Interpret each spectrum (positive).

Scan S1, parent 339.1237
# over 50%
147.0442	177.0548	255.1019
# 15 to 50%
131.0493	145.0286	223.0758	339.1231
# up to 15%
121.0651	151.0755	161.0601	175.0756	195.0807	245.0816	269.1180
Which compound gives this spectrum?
Putatively Demethoxycurcumin (C20H18O5, [M+H]+): COc1cc(C=CC(=O)CC(=O)C=Cc2ccc(O)cc2)ccc1O. Retention 9.2 min.
Fragment ions: 339.1231 = C20H19O5+ (precursor); 269.1180 = C17H17O3+ (C3H2O2 lost); 255.1019 = C16H15O3+ (C4H4O2 lost); 223.0758 = C15H11O2+; 195.0807 = C14H11O+; 177.0548 = C10H9O3+ feruloyl acylium; 175.0756 = C11H11O2+; 161.0601 = C10H9O2+ (*CC(=O)C=Cc1ccc(O)cc1); 151.0755 = C9H11O2+; 147.0442 = C9H7O2+ coumaroyl acylium; 145.0286 = C9H5O2+; 131.0493 = C9H7O+; 121.0651 = C8H9O+ (*C=Cc1ccc(O)cc1)

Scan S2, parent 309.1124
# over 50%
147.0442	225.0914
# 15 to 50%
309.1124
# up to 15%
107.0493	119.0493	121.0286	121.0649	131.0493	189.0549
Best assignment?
[M+H]+, C19H16O4, O=C(C=Cc1ccc(O)cc1)CC(=O)C=Cc1ccc(O)cc1, Bisdemethoxycurcumin [level 2] Ambiguous: 5-hydroxy-1,7-bis(4-hydroxyphenyl)hepta-1,4,6-trien-3-one (O=C(C=Cc1ccc(O)cc1)C=C(O)C=Cc1ccc(O)cc1) fits too. Retention 9.1 min.
Fragment ions: 309.1124 = C19H17O4+ (precursor); 225.0914 = C15H13O2+ (C4H4O2 lost); 189.0549 = C11H9O3+; 147.0442 = C9H7O2+; 131.0493 = C9H7O+; 121.0649 = C8H9O+; 121.0286 = C7H5O2+; 119.0493 = C8H7O+; 107.0493 = C7H7O+

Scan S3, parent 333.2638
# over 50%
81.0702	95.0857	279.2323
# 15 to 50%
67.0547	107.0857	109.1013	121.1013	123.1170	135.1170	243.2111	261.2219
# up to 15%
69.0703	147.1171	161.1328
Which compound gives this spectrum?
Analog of 13,14-dihydro Prostaglandin F1-alpha (CCCCCC(O)CCC1C(O)CC(O)C1CCCCCCC(=O)O); mass difference -26.0157, -C2H2. (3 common, 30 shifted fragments) Formula C18H36O5, [M+H]+. Probably C2H2 fewer; the site is not known. The link is tentative. Retention 9.1 min.
Fragment ions: 279.2323 = C18H31O2+ (3 H2O lost); 261.2219 = C18H29O+ (H8O4 lost); 243.2111 = C18H27+ (H10O5 lost); 161.1328 = C12H17+; 147.1171 = C11H15+; 135.1170 = C10H15+; 123.1170 = C9H15+; 121.1013 = C9H13+; 109.1013 = C8H13+; 107.0857 = C8H11+; 95.0857 = C7H11+; 81.0702 = C6H9+; 69.0703 = C5H9+; 67.0547 = C5H7+

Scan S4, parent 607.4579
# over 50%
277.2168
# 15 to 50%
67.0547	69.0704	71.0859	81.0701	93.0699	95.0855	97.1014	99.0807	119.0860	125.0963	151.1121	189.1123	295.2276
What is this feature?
Ion formula C36H63O7+; adduct and structure open. Another ion of the same compound would help confirm this. Estimated probability 0.93. Retention 9.2 min.
Fragment ions: 295.2276 = C18H31O3+; 277.2168 = C18H29O2+; 189.1123 = C9H17O4+; 151.1121 = C10H15O+; 125.0963 = C8H13O+; 119.0860 = C9H11+; 99.0807 = C6H11O+; 97.1014 = C7H13+; 95.0855 = C7H11+; 93.0699 = C7H9+; 81.0701 = C6H9+; 71.0859 = C5H11+; 69.0704 = C5H9+; 67.0547 = C5H7+

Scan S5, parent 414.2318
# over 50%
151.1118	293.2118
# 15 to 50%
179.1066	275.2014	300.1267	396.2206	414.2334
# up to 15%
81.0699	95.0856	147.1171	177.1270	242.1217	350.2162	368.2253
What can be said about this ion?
Likely formula C21H35NO5S ([M+H]+, ion C21H36NO5S+). Estimated probability 0.73. Retention 9.3 min.
Fragment ions: 414.2334 = C21H36NO5S+ (precursor); 396.2206 = C21H34NO4S+ (H2O lost); 368.2253 = C20H34NO3S+ (CH2O2 lost); 350.2162 = C20H32NO2S+ (CH2O2 + H2O lost); 300.1267 = C14H22NO4S+; 293.2118 = C18H29O3+; 275.2014 = C18H27O2+; 242.1217 = C12H20NO2S+; 179.1066 = C11H15O2+; 177.1270 = C12H17O+; 151.1118 = C10H15O+; 147.1171 = C11H15+; 95.0856 = C7H11+; 81.0699 = C6H9+

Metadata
Source given for the study: 818|Bacteroides thetaiotaomicron
Instrument: Q Exactive
Preparation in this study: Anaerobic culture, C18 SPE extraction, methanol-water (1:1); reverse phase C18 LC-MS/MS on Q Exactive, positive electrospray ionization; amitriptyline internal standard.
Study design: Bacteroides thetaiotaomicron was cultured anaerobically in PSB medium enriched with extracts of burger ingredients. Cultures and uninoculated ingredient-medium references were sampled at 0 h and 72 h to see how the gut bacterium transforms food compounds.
Sample: method: C18 reverse phase, positive mode, Q Exactive; medium: PSB; time: 72 h; extract: C18 SPE, methanol-water (1:1); treatment: Pickles extract
Title: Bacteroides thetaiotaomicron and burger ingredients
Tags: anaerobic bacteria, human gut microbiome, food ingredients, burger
